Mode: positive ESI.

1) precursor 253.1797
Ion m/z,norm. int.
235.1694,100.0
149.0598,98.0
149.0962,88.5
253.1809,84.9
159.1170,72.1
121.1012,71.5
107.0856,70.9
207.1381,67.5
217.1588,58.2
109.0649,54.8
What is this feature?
Likely formula C15H24O3 ([M+H]+, ion C15H25O3+). Confidence 0.89. Retention 8.0 min.
Peak assignments: 253.1809 C15H25O3+ (precursor); 235.1694 C15H23O2+ (loss of H2O); 217.1588 C15H21O+ (loss of 2 H2O); 207.1381 C13H19O2+ (loss of C2H6O); 159.1170 C12H15+ (loss of C3H10O3); 149.0962 C10H13O+; 109.0649 C7H9O+; 107.0856 C8H11+
Chance of each structure for C15H24O3 [M+H]+: tricinonoic acid, C=C(C=CC(CCC(C)=O)C(C)C)CCC(=O)O, p=0.15; 7-methylidene-10-oxo-4-propan-2-ylundec-5-enoic acid, C=C(C=CC(CCC(=O)O)C(C)C)CCC(C)=O, p=0.08; not listed, p=0.77

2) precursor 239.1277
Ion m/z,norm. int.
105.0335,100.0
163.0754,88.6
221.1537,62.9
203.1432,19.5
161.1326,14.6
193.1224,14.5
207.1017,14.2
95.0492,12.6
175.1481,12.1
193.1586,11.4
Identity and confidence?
Likely formula C13H18O4 ([M+H]+, ion C13H19O4+). Confidence 0.93. Retention 8.1 min.
Peak assignments: 207.1017 C12H15O3+ (loss of CH4O); 193.1224 C12H17O2+ (loss of CH2O2); 163.0754 C10H11O2+ (loss of C3H8O2); 161.1326 C12H17+ (loss of CH2O4); 105.0335 C7H5O+; 95.0492 C6H7O+

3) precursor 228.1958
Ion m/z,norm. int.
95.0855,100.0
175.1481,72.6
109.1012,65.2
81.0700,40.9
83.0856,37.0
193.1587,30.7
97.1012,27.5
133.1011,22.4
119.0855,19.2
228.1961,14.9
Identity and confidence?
Ion formula C13H26NO2+; adduct and structure open. Confidence 1.00. Retention 8.1 min.
Peak assignments: 228.1961 C13H26NO2+ (precursor); 193.1587 C13H21O+ (loss of H2O + NH3); 175.1481 C13H19+ (loss of 2 H2O + NH3); 133.1011 C10H13+ (loss of C3H13NO2); 119.0855 C9H11+; 109.1012 C8H13+; 97.1012 C7H13+; 95.0855 C7H11+; 83.0856 C6H11+; 81.0700 C6H9+

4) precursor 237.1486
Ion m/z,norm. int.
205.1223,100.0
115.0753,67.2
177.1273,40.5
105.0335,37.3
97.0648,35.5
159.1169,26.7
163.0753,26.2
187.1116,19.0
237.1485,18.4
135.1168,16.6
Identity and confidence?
Ion formula C14H21O3+; adduct and structure open. Confidence 1.00. Retention 8.1 min.
Peak assignments: 237.1485 C14H21O3+ (precursor); 205.1223 C13H17O2+ (loss of CH4O); 187.1116 C13H15O+ (loss of CH6O2); 177.1273 C12H17O+ (loss of C2H4O2); 163.0753 C10H11O2+ (loss of C4H10O); 159.1169 C12H15+ (loss of C2H6O3); 135.1168 C10H15+; 115.0753 C6H11O2+; 105.0335 C7H5O+; 97.0648 C6H9O+

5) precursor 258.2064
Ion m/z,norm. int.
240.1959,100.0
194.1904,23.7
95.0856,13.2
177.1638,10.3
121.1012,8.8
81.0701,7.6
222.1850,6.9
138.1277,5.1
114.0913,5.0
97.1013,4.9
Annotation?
Likely formula C14H27NO3 ([M+H]+, ion C14H28NO3+). Class: Fatty Acyls. Confidence 1.00. Retention 8.2 min.
Peak assignments: 240.1959 C14H26NO2+ (loss of H2O); 222.1850 C14H24NO+ (loss of 2 H2O); 194.1904 C13H24N+ (loss of CH2O2 + H2O); 177.1638 C13H21+ (loss of CH7NO3); 138.1277 C9H16N+; 114.0913 C6H12NO+; 97.1013 C7H13+; 95.0856 C7H11+; 81.0701 C6H9+
Chance of each structure for C14H27NO3 [M+H]+: 14-amino-14-oxotetradecanoic acid, NC(=O)CCCCCCCCCCCCC(=O)O (in silico), p=0.12; 14-amino-7-oxotetradecanoic acid, NCCCCCCCC(=O)CCCCCC(=O)O, p=0.06; not listed, p=0.82

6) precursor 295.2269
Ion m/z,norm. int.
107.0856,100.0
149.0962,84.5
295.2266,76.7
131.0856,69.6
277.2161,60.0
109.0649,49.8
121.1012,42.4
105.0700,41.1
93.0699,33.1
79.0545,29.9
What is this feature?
Ion formula C18H31O3+; adduct and structure open. Confidence 1.00. Retention 8.3 min.
Peak assignments: 295.2266 C18H31O3+ (precursor); 277.2161 C18H29O2+ (loss of H2O); 149.0962 C10H13O+; 131.0856 C10H11+; 109.0649 C7H9O+; 107.0856 C8H11+; 105.0700 C8H9+; 93.0699 C7H9+; 79.0545 C6H7+

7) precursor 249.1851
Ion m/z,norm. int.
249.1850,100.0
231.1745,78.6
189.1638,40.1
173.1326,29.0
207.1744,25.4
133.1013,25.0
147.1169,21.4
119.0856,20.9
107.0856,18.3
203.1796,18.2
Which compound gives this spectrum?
Ion formula C16H25O2+; adduct and structure open. Confidence 1.00. Retention 8.4 min.
Peak assignments: 249.1850 C16H25O2+ (precursor); 231.1745 C16H23O+ (loss of H2O); 207.1744 C14H23O+ (loss of C2H2O); 203.1796 C15H23+ (loss of CH2O2); 189.1638 C14H21+ (loss of C2H4O2); 173.1326 C13H17+ (loss of C3H8O2); 147.1169 C11H15+; 133.1013 C10H13+; 119.0856 C9H11+; 107.0856 C8H11+

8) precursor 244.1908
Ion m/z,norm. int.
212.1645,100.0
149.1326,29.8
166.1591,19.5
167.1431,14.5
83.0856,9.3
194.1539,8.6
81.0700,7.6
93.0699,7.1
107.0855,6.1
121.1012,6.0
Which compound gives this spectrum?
Likely formula C13H25NO3 ([M+H]+, ion C13H26NO3+). Confidence 1.00. Retention 8.4 min.
Peak assignments: 212.1645 C12H22NO2+ (loss of CH4O); 194.1539 C12H20NO+ (loss of CH6O2); 167.1431 C11H19O+ (loss of C2H7NO2); 166.1591 C11H20N+ (loss of C2H6O3); 149.1326 C11H17+ (loss of C2H9NO3); 107.0855 C8H11+; 93.0699 C7H9+; 83.0856 C6H11+; 81.0700 C6H9+

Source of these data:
Source given for the study: environmental samples
Instrument: Q Exactive
Study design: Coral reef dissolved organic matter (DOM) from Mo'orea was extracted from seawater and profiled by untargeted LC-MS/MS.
Material: seawater DOM (PPL extract)
Setting: coral reef, Mo'orea
Method: Q Exactive LC-MS/MS, PPL extract
Study: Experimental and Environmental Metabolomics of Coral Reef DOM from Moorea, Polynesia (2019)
